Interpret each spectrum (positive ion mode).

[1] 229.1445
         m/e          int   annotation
     79.0547         10.8      C6H7+
     81.0704         27.4      C6H9+
     91.0548         25.3      C7H7+
     93.0696          7.1      C7H9+
     95.0857         14.5     C7H11+
     97.0660         10.2     C6H9O+
    105.0708         46.5      C8H9+
    106.0738          6.5
    107.0848         16.2     C8H11+
    109.0669         11.1
    109.1002          8.8
    119.0860         41.2     C9H11+
    120.0895         10.6
    121.1028         23.6
    123.0808         10.6    C8H11O+
    123.1175         19.2     C9H15+
    127.0773          5.2
    129.0693         23.3     C10H9+
    131.0852         23.9    C10H11+
    133.1020         12.5    C10H13+
    137.0957         10.7
    143.0859          8.8
    147.1174        100.0    C11H15+
    149.0975         11.5
    157.1017         34.3    C12H13+
    158.1078          9.4
    165.1293         15.4
    175.1125         23.3   C12H15O+
Interpretation: C12H20O4, [M+H]+: FA 12:2;O2 or an isomer (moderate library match). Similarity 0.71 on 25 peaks. Observed at 4.4 min.

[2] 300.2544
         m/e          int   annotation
     67.0544          3.3
     70.0658          5.1     C4H8N+
     93.0701          4.8      C7H9+
     95.0862          6.9     C7H11+
    107.0844          3.1
    109.1062          4.2
    119.0848          4.4     C9H11+
    120.0812          5.4    C8H10N+
    121.1036          6.9
    123.0834          4.3
    131.0038          3.1
    131.0868          3.4
    135.0802          3.5
    135.1167          3.5
    149.1052          3.4
    156.0894          3.2
    157.1021          3.9
    159.1167          3.8
    168.1412          3.3
    185.1363          3.7
    189.1300          3.8
    193.1204          4.7
    250.2176         18.9  C16H28NO+
    273.1041          4.5
    282.2431        100.0 C17H32NO2+
    283.2459         17.1
    284.2498          4.2
    300.2536         49.8 C17H34NO3+ (precursor)
Interpretation: Formula C17H33NO3 ([M+H]+), rings plus double bonds: 2. No structure assigned. Observed at 4.5 min.

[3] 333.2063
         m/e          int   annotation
     81.0700         11.3      C6H9+
     93.0703         17.3      C7H9+
     95.0863         15.5     C7H11+
    105.0700         16.5      C8H9+
    107.0867         12.1     C8H11+
    119.0835         10.9
    121.1018         27.6     C9H13+
    131.0874         11.7
    133.1013         14.2    C10H13+
    135.1162         12.0    C10H15+
    145.1011         14.6    C11H13+
    147.1171         22.1    C11H15+
    159.1161         22.6
    167.0842         12.3
    171.1176         10.5    C13H15+
    173.1330         12.6    C13H17+
    185.1325         18.4    C14H17+
    201.1283         11.3   C14H17O+
    205.1247         20.2
    209.1332         35.8
    213.1646         10.8    C16H21+
    231.1396         12.9  C15H19O2+
    241.1954         96.9    C18H25+
    242.2006         18.2
    251.1794         27.2    C19H23+
    269.1893         39.1   C19H25O+
    287.2009        100.0  C19H27O2+
    288.2063         15.7
Interpretation: C20H29O4+; most likely C20H28O4 as [M+H]+. No structure assigned. Observed at 4.5 min.

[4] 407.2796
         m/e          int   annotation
    105.0698         13.2      C8H9+
    121.1019         16.5     C9H13+
    133.1029         15.2
    145.1012         38.0    C11H13+
    147.1178         37.5    C11H15+
    157.1035         21.7
    159.1167         23.4    C12H15+
    161.1327         22.7    C12H17+
    171.1171         12.6    C13H15+
    173.1340         12.2    C13H17+
    185.1333         19.1    C14H17+
    197.1329         28.6    C15H17+
    198.1391         12.7
    199.1479         24.2    C15H19+
    211.1488         20.7    C16H19+
    213.1651         20.7    C16H21+
    225.1661         20.3
    227.1449         20.8
    243.1385         24.4
    253.1615         12.1
    307.2418         48.2    C23H31+
    325.2538         14.6   C23H33O+
    335.2371         39.7   C24H31O+
    351.2344         12.1
    353.2477        100.0  C24H33O2+
    354.2511         29.1
    369.2447         12.6
    371.2585         23.4  C24H35O3+
Interpretation: Formula C24H38O5, ion [M+H]+. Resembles 3-alpha-7-beta-12-keto (CC(CCC(=O)O)C1CCC2C3C(O)CC4CC(O)CCC4(C)C3CC(=O)C12C) but not peak for peak; possibly an isomer. Observed at 4.6 min.

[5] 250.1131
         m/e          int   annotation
    134.0470         40.7    C5H4N5+
    135.0490          2.6
    140.0280          2.1
    152.0571          3.5
    165.0234         17.1   C6H5N4S+
    167.0264          5.5
    182.0503        100.0   C6H8N5S+
    183.0515          6.8
    184.0465          4.0
    194.0500          6.7   C7H8N5S+
    250.1135          3.3 C11H16N5S+ (precursor)
Interpretation: C11H16N5S+; most likely C11H15N5S as [M+H]+. No structure assigned. Observed at 4.6 min.
Structure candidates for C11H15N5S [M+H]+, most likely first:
N-(3-methylbut-2-enyl)-2-methylsulfanyl-7H-purin-6-amine, CSc1nc(NCC=C(C)C)c2[nH]cnc2n1, p=0.34
none of these, p=0.66

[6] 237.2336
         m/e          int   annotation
     93.0712          2.5
     95.0702          2.0
     97.0768         22.0    C5H9N2+
    119.0858          2.0
    121.0752          2.3
    121.1000          2.7
    122.0829          2.7
    123.0822          2.0
    125.0576          2.4
    154.0757          2.7
    165.1394         82.1  C10H17N2+
    166.1413         12.0
    167.1548         92.7  C10H19N2+
    168.1580          9.2
    173.0496          2.0
    174.0897          3.4
    235.2176         56.2
    237.2332        100.0 C15H29N2+ (precursor)
Interpretation: The ion is C15H29N2+. Observed at 4.8 min.
Structure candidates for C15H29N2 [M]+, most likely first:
2-ethyl-1,3-dipentylimidazol-1-ium, CCCCCn1cc[n+](CCCCC)c1CC, p=0.30
2-hexyl-1-methyl-3-pentylimidazol-1-ium, CCCCCCc1n(CCCCC)cc[n+]1C, p=0.05
none of these, p=0.65

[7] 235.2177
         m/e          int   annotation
     82.0660          2.4
     95.0622          2.3
     97.0759          6.3    C5H9N2+
    108.0690          2.5
    135.0886          2.1
    165.1396        100.0  C10H17N2+
    166.1424         11.6
    167.1549         19.8  C10H19N2+
    235.2170         60.7 C15H27N2+ (precursor)
Interpretation: The ion is C15H27N2+. Observed at 4.8 min.

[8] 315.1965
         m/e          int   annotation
     95.0862         19.3     C7H11+
    107.0867         12.2     C8H11+
    109.1035         16.8
    121.1037         11.8
    129.0712         17.5     C10H9+
    131.0854         12.6    C10H11+
    145.1022         15.1    C11H13+
    149.0988         19.5
    155.0884         13.4
    157.1017         16.0    C12H13+
    167.0872         13.5    C13H11+
    169.1027         17.7    C13H13+
    171.1170         14.1    C13H15+
    175.1127         19.5   C12H15O+
    181.1001         22.7
    183.1172         24.4    C14H15+
    189.1289         13.1
    195.1176         98.7    C15H15+
    196.1211         12.7
    197.1330         12.9    C15H17+
    209.1344         29.9    C16H17+
    210.1384         12.7
    213.1274         15.0   C15H17O+
    223.1500         18.4    C17H19+
    251.1802        100.0    C19H23+
    269.1906         71.2   C19H25O+
    270.1931         17.5
    297.1858         15.8  C20H25O2+
Interpretation: Level 3: related to the [M+H]+ ion of 7beta,18-Dihydroxykaurenolide, C=C1CC23CC1CCC2C1(C)CCCC2(CO)C(=O)OC(C21)C3O, with -H2O (-18.0106 Da). 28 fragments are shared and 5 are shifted. Ion formula C20H27O3+. Treat the relationship as a lead only. Observed at 4.8 min.

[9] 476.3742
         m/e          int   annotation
     81.0715          3.3
    107.0861          3.0     C8H11+
    121.1019          3.8     C9H13+
    135.1164          3.8    C10H15+
    145.1014          5.4    C11H13+
    147.1180          5.6    C11H15+
    149.0970          5.3   C10H13O+
    149.1320          3.3    C11H17+
    159.1178          6.4    C12H15+
    161.1339          3.5    C12H17+
    175.1484          3.0    C13H19+
    187.1485          3.3    C14H19+
    189.1282          5.3   C13H17O+
    199.1475          3.1    C15H19+
    211.1472          2.8
    309.2591          4.8
    325.2508          2.9
    353.2510          4.6
    355.2649          7.9
    440.3539          8.7 C29H46NO2+
    441.3526          2.9
    447.2402          3.6
    455.3214          3.3
    458.3625         19.7 C29H48NO3+
    459.3660          6.0
    473.3401          4.6
    474.3568         10.7
    476.3744        100.0 C29H50NO4+ (precursor)
Interpretation: The ion is C29H50NO4+. Observed at 5.0 min.

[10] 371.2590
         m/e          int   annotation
    105.0702         29.3      C8H9+
    107.0856         25.3     C8H11+
    119.0860         31.2     C9H11+
    121.1012         21.4     C9H13+
    131.0853         24.0    C10H11+
    133.1020         50.9    C10H13+
    135.1177         43.5    C10H15+
    145.1014         42.9    C11H13+
    147.1174         63.7    C11H15+
    149.1328         21.2    C11H17+
    157.1005         19.3
    159.1173         65.5    C12H15+
    161.1330         48.9    C12H17+
    171.1166         21.1    C13H15+
    173.1339         30.4    C13H17+
    175.1136         17.0   C12H15O+
    177.1279         20.5   C12H17O+
    185.1328         24.9    C14H17+
    195.1385         20.6  C12H19O2+
    197.1328         17.2    C15H17+
    199.1491         31.6    C15H19+
    213.1642         27.2    C16H21+
    335.2368         20.3   C24H31O+
    337.2526         18.1
    353.2477         39.7  C24H33O2+
    355.2631        100.0
    356.2652         17.5
    371.2579         16.1 C24H35O3+ (precursor)
Interpretation: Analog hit: 1beta,3alpha,7alpha-Trihydroxy-5beta-cholan-24-oic Acid | CC(CCC(=O)O)C1CCC2C3C(O)CC4CC(O)CC(O)C4(C)C3CCC12C | [M+H-2H2O]+ | delta -2.0157 | -H2. (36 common, 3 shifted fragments) Ion formula C24H35O3+. The scaffold is a hypothesis. Observed at 5.1 min.

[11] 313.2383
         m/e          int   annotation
     79.0537          8.8      C6H7+
     81.0714         16.3
     93.0706         19.5      C7H9+
     95.0862         14.0     C7H11+
     97.0664          9.9
     99.0819         12.3    C6H11O+
    105.0697          8.0      C8H9+
    107.0861         14.1     C8H11+
    109.1020         22.2     C8H13+
    111.0822         10.7
    121.1015          9.5     C9H13+
    123.0804         16.4    C8H11O+
    127.1127          7.8    C8H15O+
    131.0851          6.6    C10H11+
    133.1009         10.0    C10H13+
    135.1176         19.3    C10H15+
    141.1281        100.0    C9H17O+
    143.0883          7.8
    145.1004         17.8
    151.1128         13.0   C10H15O+
    153.1260         11.4
    161.1309         15.2
    163.1118         23.8   C11H15O+
    169.1228         19.7  C10H17O2+
    173.1309          8.1
    175.1478          7.1
    277.2174         29.2  C18H29O2+
    295.2259         12.5  C18H31O3+
Interpretation: The ion is C18H33O4+. Observed at 5.2 min.

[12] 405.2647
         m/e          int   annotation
     95.0863         47.8     C7H11+
    105.0699         47.5      C8H9+
    107.0858         54.5     C8H11+
    119.0859         60.4     C9H11+
    121.1016         45.6     C9H13+
    123.0823         33.4
    131.0860         36.2    C10H11+
    133.1023         67.2    C10H13+
    135.1176         68.3    C10H15+
    145.1020         65.6    C11H13+
    147.1179         66.0    C11H15+
    157.1014         41.3    C12H13+
    159.1175        100.0    C12H15+
    161.1335         43.5    C12H17+
    163.1131         33.5   C11H15O+
    173.0973         33.2   C12H13O+
    173.1346         48.3
    177.1279         34.2   C12H17O+
    199.1480         41.5    C15H19+
    211.1478         36.5    C16H19+
    263.0822         37.0
    335.2369         43.8
    341.2482         45.4
    353.2479         57.9
    355.2630         37.6
    369.2428         38.7  C24H33O3+
    371.2588         35.2
    387.2530         44.4  C24H35O4+
Interpretation: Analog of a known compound (CC(CCC(=O)O)C1CCC2C3CC(=O)C4CC(=O)CCC4(C)C3CCC12C); mass difference +15.9949, +O. (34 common, 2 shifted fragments) Ion C24H37O5+, neutral C24H36O5. The formula is firmer than the structure. Observed at 5.3 min.

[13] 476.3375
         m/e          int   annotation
    109.1015          8.8     C8H13+
    121.1023          8.4     C9H13+
    123.0798          6.3    C8H11O+
    124.0754          8.4   C7H10NO+
    125.0969          7.9    C8H13O+
    135.0802          7.2    C9H11O+
    135.1166          7.3    C10H15+
    145.1018          9.3    C11H13+
    149.0966         23.7   C10H13O+
    152.0561          6.4  C4H10NO5+
    157.1017          5.6    C12H13+
    159.1169          6.8    C12H15+
    166.1227          9.5  C10H16NO+
    175.1134          7.3   C12H15O+
    177.1286          6.5   C12H17O+
    183.1172          5.6    C14H15+
    189.1276         10.4   C13H17O+
    246.1863          6.0  C16H24NO+
    313.2178          6.6  C21H29O2+
    423.2908          7.2  C28H39O3+
    440.3173         71.5 C28H42NO3+
    441.3206         27.9
    446.2928          7.7 C26H40NO5+
    458.3271        100.0 C28H44NO4+
    459.3310         40.3
    460.3289          5.6
    474.3261          8.6
    476.3387         64.5 C28H46NO5+ (precursor)
Interpretation: The ion is C28H46NO5+. Observed at 5.4 min.

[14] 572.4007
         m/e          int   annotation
    103.0760         16.0   C5H11O2+
    117.0916          7.5   C6H13O2+
    131.0707        100.0   C6H11O3+
    132.0735          6.6
    175.1344          4.4   C9H19O3+
    189.1131          8.6   C9H17O4+
    247.1547          4.3  C12H23O5+
    505.3356         28.9  C26H49O9+
Interpretation: C27H58NO11+; most likely C27H54O11 as [M+NH4]+. No structure assigned. Observed at 5.4 min.
Structure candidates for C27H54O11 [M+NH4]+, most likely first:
CC(O)COC(C)COC(C)COC(C)COC(C)COC(C)COC(C)COC(C)COC(C)C(=O)O (in silico), p=0.21
CC(O)COC(C)COC(C)COC(C)C(=O)OC(C)COC(C)COC(C)COC(C)COC(C)CO, p=0.06
CC(O)COC(C)COC(C)COC(C)COC(C)COC(C)COC(C)COC(C)COCCC(=O)O, p=0.04
none of these, p=0.69

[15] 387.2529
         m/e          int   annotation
     97.0656         66.5     C6H9O+
    107.0843         17.1
    109.0648         58.0     C7H9O+
    119.0853         18.2     C9H11+
    123.0807         31.9    C8H11O+
    133.1019         17.0    C10H13+
    135.1180         16.3    C10H15+
    145.1006         30.9    C11H13+
    147.1184         22.3    C11H15+
    157.1018         18.1    C12H13+
    159.1171         22.7    C12H15+
    161.0954         15.8
    163.1132         19.7   C11H15O+
    173.1322         17.0    C13H17+
    175.1141         15.3
    185.1338         17.9    C14H17+
    197.1333         21.6    C15H17+
    199.1487         36.2    C15H19+
    209.1330         19.8    C16H17+
    211.1485         31.7    C16H19+
    223.1501         17.7    C17H19+
    227.1441         26.5   C16H19O+
    227.1805         15.4    C17H23+
    323.2373        100.0   C23H31O+
    324.2402         30.9
    333.2207         31.3   C24H29O+
    351.2337         55.8  C24H31O2+
    369.2405         56.8
Interpretation: C24H35O4+; most likely C24H34O4 as [M+H]+. No structure assigned. Likely class: Steroids and steroid derivatives. Observed at 5.5 min.
Structure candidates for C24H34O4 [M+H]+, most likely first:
3,12-Dioxochol-4-en-24-oic Acid, CC(CCC(=O)O)C1CCC2C3CCC4=CC(=O)CCC4(C)C3CC(=O)C12C, p=0.39
none of these, p=0.61

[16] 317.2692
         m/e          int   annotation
     69.0700         25.1      C5H9+
     81.0707         48.4      C6H9+
     83.0868         46.5     C6H11+
     91.0543         25.5      C7H7+
     93.0703         27.9      C7H9+
     95.0864         87.2     C7H11+
     97.0648         30.4
     97.1023         40.1     C7H13+
    105.0702         30.0      C8H9+
    107.0862         65.6     C8H11+
    109.1022         57.9     C8H13+
    111.0812         18.2
    119.0867         49.7     C9H11+
    121.1019        100.0     C9H13+
    123.0802         16.4
    133.1017         59.6    C10H13+
    135.1177         69.0    C10H15+
    137.0973         26.6
    137.1316         19.5
    147.1171         34.3    C11H15+
    149.1341         32.1    C11H17+
    151.1123         25.0
    161.1326         41.3    C12H17+
    163.1476         25.6    C12H19+
    175.1490         27.9
    245.2280         34.6    C18H29+
    249.1857         45.2
    263.2381         30.9   C18H31O+
Interpretation: Level 3: related to the [M+H]+ ion of 13,14-dihydro Prostaglandin F1-alpha, CCCCCC(O)CCC1C(O)CC(O)C1CCCCCCC(=O)O, with -C2H2O (-42.0106 Da). (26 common, 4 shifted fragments) Likely C18H36O4, observed as [M+H]+. The scaffold is a hypothesis. Observed at 5.6 min.

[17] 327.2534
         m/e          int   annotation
     81.0709         18.2      C6H9+
     91.0561         18.9
     93.0710         26.3      C7H9+
     95.0862         14.7     C7H11+
     97.1020         12.4     C7H13+
     99.0826         16.1
    105.0708         14.1      C8H9+
    107.0877         21.9
    109.1010         32.5     C8H13+
    119.0846         16.5
    121.1003         16.0
    123.0821         15.1    C8H11O+
    123.1168         18.3     C9H15+
    125.0972         19.0    C8H13O+
    127.1111         12.9    C8H15O+
    133.1022         21.0    C10H13+
    135.1172         39.6    C10H15+
    141.1285        100.0    C9H17O+
    145.0976         15.2
    147.1171         14.4    C11H15+
    151.1132         16.6   C10H15O+
    153.1290         30.6   C10H17O+
    157.1020         14.3    C12H13+
    163.1117         26.7   C11H15O+
    165.1279         11.8   C11H17O+
    169.1243         14.3
    277.2155         46.0  C18H29O2+
    295.2271         24.3  C18H31O3+
Interpretation: C19H35O4+; most likely C19H34O4 as [M+H]+. No structure assigned. Likely class: Fatty Acyls. Observed at 5.9 min.
Structure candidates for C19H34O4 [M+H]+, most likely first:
CCCCCC(=O)CCCC(=O)CCCCCCCC(=O)OC (in silico), p=0.09
methyl 9,12-dioxooctadecanoate, CCCCCCC(=O)CCC(=O)CCCCCCCC(=O)OC, p=0.07
none of these, p=0.84

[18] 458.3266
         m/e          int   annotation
    107.0862          0.9     C8H11+
    109.1027          0.9     C8H13+
    121.1008          1.2     C9H13+
    122.0983          0.9
    123.0806          1.0    C8H11O+
    133.1025          1.2    C10H13+
    135.1166          0.9    C10H15+
    145.1007          1.3    C11H13+
    147.1175          1.5    C11H15+
    149.0967          2.1   C10H13O+
    153.0412          1.5
    159.1165          1.6    C12H15+
    161.1327          2.4    C12H17+
    173.1333          0.8    C13H17+
    185.1337          1.7    C14H17+
    187.1494          1.0    C14H19+
    189.1275          0.9   C13H17O+
    199.1491          0.8    C15H19+
    211.1477          0.8    C16H19+
    301.2159          1.9  C20H29O2+
    377.2866          0.9   C27H37O+
    396.3254          1.5
    422.3056          2.0 C28H40NO2+
    423.2916          2.3  C28H39O3+
    440.3163         19.3 C28H42NO3+
    441.3127          6.9
    442.3089          1.5
    458.3267        100.0 C28H44NO4+ (precursor)
Interpretation: The ion is C28H44NO4+. Observed at 6.1 min.

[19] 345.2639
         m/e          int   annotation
     79.0540          8.9      C6H7+
     83.0871         10.0
     91.0550         11.8      C7H7+
     93.0706         25.2      C7H9+
     95.0867         14.4     C7H11+
    107.0859         22.8     C8H11+
    109.1025         10.1     C8H13+
    111.0805          9.3    C7H11O+
    119.0867         13.1     C9H11+
    121.1014         63.1     C9H13+
    133.1024         18.1    C10H13+
    135.1172         54.5    C10H15+
    137.0955         11.5    C9H13O+
    147.1177         18.9    C11H15+
    149.1320         24.0    C11H17+
    151.1118         16.6   C10H15O+
    159.1167         13.5    C12H15+
    161.1321         14.2    C12H17+
    163.1121         13.5   C11H15O+
    165.1285         11.4   C11H17O+
    175.1486          9.4    C13H19+
    177.1272         10.9   C12H17O+
    241.1964         12.9    C18H25+
    249.2206          8.8   C17H29O+
    259.2050         20.6   C18H27O+
    277.2157        100.0  C18H29O2+
    278.2210         10.0
    309.2431          8.8  C19H33O3+
Interpretation: C19H37O5+; most likely C19H36O5 as [M+H]+. No structure assigned. Observed at 6.2 min.

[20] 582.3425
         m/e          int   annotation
    128.0501          4.3     C9H6N+
    146.0604        100.0    C9H8NO+
    147.0636         10.3
    159.1171          2.3
    174.0553         64.8  C10H8NO2+
    175.0585          7.9
    192.0659         80.8 C10H10NO3+
    193.0692          9.5
    199.1485          2.2
    213.1647          2.7
    227.1432          2.0
    245.1545          4.9  C16H21O2+
    247.1696          2.2
    319.2425          2.2
    337.2528          3.1
    355.2635         64.9  C24H35O2+
    356.2668         19.3
    357.2690          2.3
Interpretation: The ion is C34H48NO7+. Another ion of the same compound would help confirm this. Observed at 6.2 min.

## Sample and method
Organism or sample type: Mus musculus
Mass spectrometer: maXis
Preparation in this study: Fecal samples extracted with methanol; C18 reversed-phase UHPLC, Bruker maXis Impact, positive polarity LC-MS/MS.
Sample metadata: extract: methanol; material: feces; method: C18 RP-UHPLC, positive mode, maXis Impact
Study: SEED Mouse Fecal
